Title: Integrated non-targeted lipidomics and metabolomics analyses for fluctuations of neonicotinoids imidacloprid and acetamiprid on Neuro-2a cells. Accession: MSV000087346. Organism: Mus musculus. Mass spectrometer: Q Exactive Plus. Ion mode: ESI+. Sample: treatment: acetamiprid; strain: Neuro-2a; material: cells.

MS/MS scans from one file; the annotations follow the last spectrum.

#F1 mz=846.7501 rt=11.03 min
121.1009 100
95.0856 88 (C7H11+)
81.0702 81 (C6H9+)
135.1163 77 (C10H15+)
83.0858 61 (C6H11+)
109.1011 56 (C8H13+)
97.1012 52 (C7H13+)
69.0339 48 (C4H5O+)
123.1165 41
69.0703 36 (C5H9+)
#F2 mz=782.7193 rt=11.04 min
95.0856 100 (C7H11+)
109.1010 75 (C8H13+)
81.0701 61 (C6H9+)
71.0859 51 (C5H11+)
104.1069 48
509.4550 44 (C32H61O4+)
83.0858 44 (C6H11+)
85.1014 43 (C6H13+)
57.0704 43 (C4H9+)
123.1165 43
#F3 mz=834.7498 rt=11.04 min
95.0856 100 (C7H11+)
81.0701 72 (C6H9+)
109.1010 67 (C8H13+)
121.1009 62
97.1012 55 (C7H13+)
83.0858 54 (C6H11+)
135.1163 54 (C10H15+)
123.1165 45
69.0703 36 (C5H9+)
563.5010 29 (C36H67O4+)
#F4 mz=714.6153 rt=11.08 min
69.0340 100 (C4H5O+)
369.3503 93 (C27H45+)
147.1163 65 (C11H15+)
161.1319 57 (C12H17+)
155.0697 48
135.1164 48 (C10H15+)
109.1011 41 (C8H13+)
95.0856 38 (C7H11+)
149.1321 29 (C11H17+)
175.1474 29 (C13H19+)
#F5 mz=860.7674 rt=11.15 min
95.0856 100 (C7H11+)
81.0701 82 (C6H9+)
121.1009 79
135.1163 67 (C10H15+)
109.1010 65 (C8H13+)
97.1012 60 (C7H13+)
83.0858 60 (C6H11+)
123.1165 41
69.0703 38 (C5H9+)
149.1319 33 (C11H17+)

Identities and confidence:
F1 (846.7501): [M+NH4]+ of TG 50:3, C53H96O6 (rule-based lipid annotation).
F2 (782.7193): The ion is C48H96NO6+. Likely class: Glycerolipids. (p = 0.99)
F3 (834.7498): triacylglycerol; TG 49:2; C52H96O6; [M+NH4]+.
F4 (714.6153): Fragments are those of a cholesteryl ester. Mass fits CE 22:6, C49H76O2, as [M+NH4]+. Double-bond position and branching are not determined.
F5 (860.7674): C54H102NO6+; most likely C54H98O6 as [M+NH4]+. No structure assigned. Likely class: Glycerolipids.
